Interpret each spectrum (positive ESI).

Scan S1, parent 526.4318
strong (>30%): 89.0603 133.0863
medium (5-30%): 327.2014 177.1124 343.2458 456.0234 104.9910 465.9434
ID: Likely formula C27H56O8 ([M+NH4]+, ion C27H60NO8+). Class: Organooxygen compounds. Confidence 0.96. RT = 14.0 min CE 25.
Candidates for C27H56O8 [M+NH4]+, with the chance of each: CCCCCCCCCCCCCOCCOCCOCCOCCOCCOCCOCCO, p=19%; CCCCCCCCCCCC(C)OCCOCCOCCOCCOCCOCCOCCO (in silico), p=10%; not listed, p=71%

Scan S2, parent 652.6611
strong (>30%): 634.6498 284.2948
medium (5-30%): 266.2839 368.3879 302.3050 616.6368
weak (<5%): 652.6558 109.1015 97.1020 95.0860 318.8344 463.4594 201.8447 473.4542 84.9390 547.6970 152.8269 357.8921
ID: No annotation. RT = 13.4 min CE 25.

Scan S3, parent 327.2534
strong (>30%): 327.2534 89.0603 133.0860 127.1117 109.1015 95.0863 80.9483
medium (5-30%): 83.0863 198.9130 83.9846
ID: The ion is C19H35O4+. Confidence 1.00. RT = 13.7 min CE 25.
Fragment ions: 83.0863 C6H11+; 83.9846 C3O3+•; 95.0863 C7H11+; 109.1015 C8H13+; 127.1117 C8H15O+; 327.2534 C19H35O4+ precursor

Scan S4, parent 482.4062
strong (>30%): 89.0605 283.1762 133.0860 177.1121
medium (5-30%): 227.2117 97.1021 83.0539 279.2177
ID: Likely formula C25H52O7 ([M+NH4]+, ion C25H56NO7+). Confidence 0.91. RT = 13.6 min CE 25.
Candidates for C25H52O7 [M+NH4]+, with the chance of each: CCCCCCCCCCCCCOCCOCCOCCOCCOCCOCCO, p=28%; CCCCCCCCCCCC(C)OCCOCCOCCOCCOCCOCCO (in silico), p=6%; not listed, p=66%
Fragment ions: 97.1021 C7H13+; 279.2177 C14H31O5+; 283.1762 C12H27O7+ (loss of C13H29N)

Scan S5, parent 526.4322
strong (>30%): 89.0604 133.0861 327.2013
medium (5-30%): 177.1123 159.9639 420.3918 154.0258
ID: Likely formula C27H56O8 ([M+NH4]+, ion C27H60NO8+). Class: Organooxygen compounds. Confidence 0.97. RT = 13.8 min CE 25.
Candidates for C27H56O8 [M+NH4]+, with the chance of each: CCCCCCCCCCCCCOCCOCCOCCOCCOCCOCCOCCO, p=19%; CCCCCCCCCCCC(C)OCCOCCOCCOCCOCCOCCOCCO (in silico), p=10%; not listed, p=71%

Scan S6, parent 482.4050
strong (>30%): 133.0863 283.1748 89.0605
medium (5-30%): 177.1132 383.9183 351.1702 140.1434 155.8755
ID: The ion is C25H56NO7+. Class: Organooxygen compounds. Confidence 1.00. RT = 14.0 min CE 25.

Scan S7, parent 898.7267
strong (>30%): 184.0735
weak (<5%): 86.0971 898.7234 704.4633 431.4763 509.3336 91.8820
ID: Fragments are those of a phosphatidylcholine. Mass fits PC 44:2, C52H100NO8P, as [M+H]+. Sum composition; the individual chains are not resolved. RT = 14.0 min CE 25.
Fragment ions: 86.0971 C5H12N+; 184.0735 C5H15NO4P+; 898.7234 C52H101NO8P+ precursor

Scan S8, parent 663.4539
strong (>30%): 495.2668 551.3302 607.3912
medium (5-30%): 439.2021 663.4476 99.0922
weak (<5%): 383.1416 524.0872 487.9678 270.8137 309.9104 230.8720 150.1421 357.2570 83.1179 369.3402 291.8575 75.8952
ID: [M+H]+, C42H63O4P, CC(C)(C)c1ccc(OP(=O)(Oc2ccc(C(C)(C)C)cc2C(C)(C)C)Oc2ccc(C(C)(C)C)cc2C(C)(C)C)c(C(C)(C)C)c1, Tris(2,4-di-tert-butylphenyl)phosphate [level 2] Regioisomers cannot be ruled out by MS2. Compound class: Organic acids and derivatives / Organic phosphoric acids and derivatives. RT = 14.0 min CE 25.
Fragment ions: 383.1416 C22H24O4P+; 495.2668 C30H40O4P+ (loss of C12H24); 551.3302 C34H48O4P+ (loss of C8H16)

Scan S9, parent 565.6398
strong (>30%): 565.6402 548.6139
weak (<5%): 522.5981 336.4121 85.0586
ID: The ion is C38H81N2+. Confidence 0.96. RT = 13.2 min CE 25.
Candidates for C38H80N2 [M+H]+, with the chance of each: N',N'-dioctadecylethane-1,2-diamine, CCCCCCCCCCCCCCCCCCN(CCN)CCCCCCCCCCCCCCCCCC, p=12%; not listed, p=88%
Fragment ions: 548.6139 C38H78N+ (loss of NH3); 565.6402 C38H81N2+ precursor

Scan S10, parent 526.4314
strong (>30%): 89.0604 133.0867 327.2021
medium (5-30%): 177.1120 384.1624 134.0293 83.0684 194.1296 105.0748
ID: Likely formula C27H56O8 ([M+NH4]+, ion C27H60NO8+). Class: Organooxygen compounds. Confidence 0.96. RT = 13.2 min CE 25.
Candidates for C27H56O8 [M+NH4]+, with the chance of each: CCCCCCCCCCCCCOCCOCCOCCOCCOCCOCCOCCO, p=19%; CCCCCCCCCCCC(C)OCCOCCOCCOCCOCCOCCOCCO (in silico), p=10%; not listed, p=71%
Fragment ions: 327.2021 C14H31O8+ (loss of C13H29N)

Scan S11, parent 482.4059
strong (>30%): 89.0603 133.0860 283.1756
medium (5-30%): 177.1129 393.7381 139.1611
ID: Likely formula C25H52O7 ([M+NH4]+, ion C25H56NO7+). Class: Organooxygen compounds. Confidence 0.92. RT = 13.3 min CE 25.
Candidates for C25H52O7 [M+NH4]+, with the chance of each: CCCCCCCCCCCCCOCCOCCOCCOCCOCCOCCO, p=28%; CCCCCCCCCCCC(C)OCCOCCOCCOCCOCCOCCO (in silico), p=6%; not listed, p=66%
Fragment ions: 283.1756 C12H27O7+ (loss of C13H29N)

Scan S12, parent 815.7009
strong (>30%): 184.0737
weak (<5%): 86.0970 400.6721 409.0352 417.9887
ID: Level 3: SM 42:1;O2 | C47H95N2O6P | [M+H]+. RT = 13.3 min CE 25.
Fragment ions: 86.0970 C5H12N+; 184.0737 C5H15NO4P+

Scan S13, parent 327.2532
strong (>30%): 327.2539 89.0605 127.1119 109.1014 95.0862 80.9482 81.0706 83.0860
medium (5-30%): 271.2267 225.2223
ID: The ion is C19H35O4+. Confidence 1.00. RT = 13.8 min CE 25.
Fragment ions: 81.0706 C6H9+; 83.0860 C6H11+; 95.0862 C7H11+; 109.1014 C8H13+; 127.1119 C8H15O+; 225.2223 C15H29O+ (loss of C4H6O3); 327.2539 C19H35O4+ precursor

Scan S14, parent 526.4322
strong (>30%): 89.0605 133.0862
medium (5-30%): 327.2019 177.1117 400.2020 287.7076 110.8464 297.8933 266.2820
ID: Likely formula C27H56O8 ([M+NH4]+, ion C27H60NO8+). Class: Organooxygen compounds. Confidence 0.96. RT = 13.4 min CE 25.
Candidates for C27H56O8 [M+NH4]+, with the chance of each: CCCCCCCCCCCCCOCCOCCOCCOCCOCCOCCOCCO, p=19%; CCCCCCCCCCCC(C)OCCOCCOCCOCCOCCOCCOCCO (in silico), p=10%; not listed, p=71%

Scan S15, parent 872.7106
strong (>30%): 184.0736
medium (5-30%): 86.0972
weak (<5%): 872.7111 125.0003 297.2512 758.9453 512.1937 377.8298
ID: phosphatidylcholine; PC 42:1; C50H98NO8P; [M+H]+. Sum composition; the individual chains are not resolved. RT = 13.8 min CE 25.
Fragment ions: 86.0972 C5H12N+; 184.0736 C5H15NO4P+; 872.7111 C50H99NO8P+ precursor

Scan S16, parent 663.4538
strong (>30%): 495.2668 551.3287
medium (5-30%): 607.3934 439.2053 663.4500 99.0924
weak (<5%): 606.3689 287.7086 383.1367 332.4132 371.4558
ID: Level 2: Tris(2,4-di-tert-butylphenyl)phosphate | C42H63O4P | [M+H]+ | CC(C)(C)c1ccc(OP(=O)(Oc2ccc(C(C)(C)C)cc2C(C)(C)C)Oc2ccc(C(C)(C)C)cc2C(C)(C)C)c(C(C)(C)C)c1. Belongs to Organic phosphoric acids and derivatives. RT = 13.2 min CE 25.
Fragment ions: 439.2053 C26H32O4P+; 495.2668 C30H40O4P+ (loss of C12H24); 607.3934 C38H56O4P+ (loss of C4H8); 663.4500 C42H64O4P+ precursor

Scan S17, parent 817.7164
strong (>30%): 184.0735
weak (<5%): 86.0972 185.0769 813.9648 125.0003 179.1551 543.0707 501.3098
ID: sphingomyelin; SM 42:0;O2; C47H97N2O6P; [M+H]+. RT = 13.3 min CE 25.
Fragment ions: 184.0735 C5H15NO4P+

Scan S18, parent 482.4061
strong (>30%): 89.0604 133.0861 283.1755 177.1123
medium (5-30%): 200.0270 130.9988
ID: Likely formula C25H52O7 ([M+NH4]+, ion C25H56NO7+). Class: Organooxygen compounds. Confidence 0.92. RT = 13.4 min CE 25.
Candidates for C25H52O7 [M+NH4]+, with the chance of each: CCCCCCCCCCCCCOCCOCCOCCOCCOCCOCCO, p=28%; CCCCCCCCCCCC(C)OCCOCCOCCOCCOCCOCCO (in silico), p=6%; not listed, p=66%

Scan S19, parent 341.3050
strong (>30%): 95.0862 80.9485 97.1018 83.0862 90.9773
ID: The ion is C21H41O3+. Confidence 0.98. RT = 13.2 min CE 25.
Fragment ions: 83.0862 C6H11+; 95.0862 C7H11+; 97.1018 C7H13+

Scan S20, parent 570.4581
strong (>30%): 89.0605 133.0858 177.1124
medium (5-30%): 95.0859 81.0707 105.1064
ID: Likely formula C29H60O9 ([M+NH4]+, ion C29H64NO9+). Class: Organooxygen compounds. Confidence 0.92. RT = 13.9 min CE 25.
Candidates for C29H60O9 [M+NH4]+, with the chance of each: CCCCCCCCCCCC(C)OCCOCCOCCOCCOCCOCCOCCOCCO, p=26%; CCCCCCCCCCCCCOCCOCCOCCOCCOCCOCCOCCOCCO, p=14%; CCCCCCCCCCC(CC)OCCOCCOCCOCCOCCOCCOCCOCCO (in silico), p=4%; CCCCCCC(CCCCCC)OCCOCCOCCOCCOCCOCCOCCOCCO (in silico), p=3%; not listed, p=53%
Fragment ions: 81.0707 C6H9+; 89.0605 C4H9O2+; 95.0859 C7H11+; 133.0858 C6H13O3+; 177.1124 C8H17O4+

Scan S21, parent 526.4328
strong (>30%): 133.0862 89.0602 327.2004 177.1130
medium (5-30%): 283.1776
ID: Likely formula C27H56O8 ([M+NH4]+, ion C27H60NO8+). Class: Organooxygen compounds. Confidence 0.99. RT = 13.7 min CE 25.
Candidates for C27H56O8 [M+NH4]+, with the chance of each: CCCCCCCCCCCCCOCCOCCOCCOCCOCCOCCOCCO, p=19%; CCCCCCCCCCCC(C)OCCOCCOCCOCCOCCOCCOCCO (in silico), p=10%; not listed, p=71%
Fragment ions: 283.1776 C12H27O7+

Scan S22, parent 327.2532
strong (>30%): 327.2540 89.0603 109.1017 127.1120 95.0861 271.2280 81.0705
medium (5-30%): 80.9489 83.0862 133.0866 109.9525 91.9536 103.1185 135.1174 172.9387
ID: The ion is C19H35O4+. Confidence 1.00. RT = 13.4 min CE 25.
Fragment ions: 81.0705 C6H9+; 83.0862 C6H11+; 95.0861 C7H11+; 109.1017 C8H13+; 127.1120 C8H15O+; 135.1174 C10H15+ (loss of C9H20O4); 271.2280 C16H31O3+ (loss of C3H4O); 327.2540 C19H35O4+ precursor

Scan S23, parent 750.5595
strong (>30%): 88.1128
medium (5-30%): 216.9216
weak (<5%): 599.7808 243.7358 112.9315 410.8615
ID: Not annotated. RT = 13.8 min CE 25.

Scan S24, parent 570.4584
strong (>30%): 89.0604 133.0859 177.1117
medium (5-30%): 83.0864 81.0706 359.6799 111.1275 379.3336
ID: Likely formula C29H60O9 ([M+NH4]+, ion C29H64NO9+). Class: Organooxygen compounds. Confidence 0.91. RT = 13.5 min CE 25.
Candidates for C29H60O9 [M+NH4]+, with the chance of each: CCCCCCCCCCCC(C)OCCOCCOCCOCCOCCOCCOCCOCCO, p=26%; CCCCCCCCCCCCCOCCOCCOCCOCCOCCOCCOCCOCCO, p=14%; CCCCCCCCCCC(CC)OCCOCCOCCOCCOCCOCCOCCOCCO (in silico), p=4%; CCCCCCC(CCCCCC)OCCOCCOCCOCCOCCOCCOCCOCCO (in silico), p=3%; not listed, p=53%
Fragment ions: 81.0706 C6H9+; 83.0864 C6H11+; 89.0604 C4H9O2+; 133.0859 C6H13O3+

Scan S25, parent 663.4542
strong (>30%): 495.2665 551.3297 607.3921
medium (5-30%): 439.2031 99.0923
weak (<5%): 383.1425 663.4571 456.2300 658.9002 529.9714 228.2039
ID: Level 2: Tris(2,4-di-tert-butylphenyl)phosphate | C42H63O4P | [M+H]+ | CC(C)(C)c1ccc(OP(=O)(Oc2ccc(C(C)(C)C)cc2C(C)(C)C)Oc2ccc(C(C)(C)C)cc2C(C)(C)C)c(C(C)(C)C)c1. (Organic phosphoric acids and derivatives). RT = 13.9 min CE 25.
Fragment ions: 383.1425 C22H24O4P+; 551.3297 C34H48O4P+ (loss of C8H16); 663.4571 C42H64O4P+ precursor

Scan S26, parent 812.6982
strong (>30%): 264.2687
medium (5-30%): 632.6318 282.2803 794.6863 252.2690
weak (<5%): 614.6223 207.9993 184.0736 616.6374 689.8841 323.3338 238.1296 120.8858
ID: Head-group and chain ions give hexosylceramide: HexCer 18:1;O2/24:0, C48H93NO8, [M+H]+. RT = 13.1 min CE 25.
Fragment ions: 252.2690 C17H34N+; 282.2803 C18H36NO+

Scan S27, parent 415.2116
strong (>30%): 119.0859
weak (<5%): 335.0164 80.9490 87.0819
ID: The ion is C24H31O6+. Confidence 0.92. RT = 14.0 min CE 25.
Candidates, with the chance of each: Schizandrin, COc1cc2c(c(OC)c1OC)-c1c(cc(OC)c(OC)c1OC)CC(C)(O)C(C)C2 as [M+H-H2O]+, p=30%; Dimethyldibenzylidene sorbitol, Cc1ccc(C2OC3COC(c4ccc(C)c(C)c4)OC3C(C(O)CO)O2)cc1C as [M+H]+, p=6%; CCc1ccc(C2OC3COC(c4ccc(CC)cc4)OC3C(C(O)CO)O2)cc1 as [M+H]+, p=4%; not listed, p=60%
Fragment ions: 119.0859 C9H11+

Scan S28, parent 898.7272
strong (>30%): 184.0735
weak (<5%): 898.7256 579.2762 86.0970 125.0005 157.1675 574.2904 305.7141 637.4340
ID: Fragments are those of a phosphatidylcholine. Mass fits PC 44:2, C52H100NO8P, as [M+H]+. Sum composition; the individual chains are not resolved. RT = 13.8 min CE 25.
Fragment ions: 184.0735 C5H15NO4P+; 898.7256 C52H101NO8P+ precursor

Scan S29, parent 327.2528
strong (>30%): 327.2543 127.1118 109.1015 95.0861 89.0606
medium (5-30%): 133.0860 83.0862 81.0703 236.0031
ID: The ion is C19H35O4+. Confidence 1.00. RT = 13.9 min CE 25.
Fragment ions: 81.0703 C6H9+; 83.0862 C6H11+; 95.0861 C7H11+; 109.1015 C8H13+; 127.1118 C8H15O+; 327.2543 C19H35O4+ precursor

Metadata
Source: Homo sapiens
Instrument: Thermo Q Exactive Orbitrap
Sample metadata: blank injection
Sample metadata: strain: RCC4; extract: methanol-chloroform lipid extraction; method: positive ion mode; medium: DMEM with 10% fetal bovine serum; material: renal cancer cells; genotype: control shRNA (shNC)
Study: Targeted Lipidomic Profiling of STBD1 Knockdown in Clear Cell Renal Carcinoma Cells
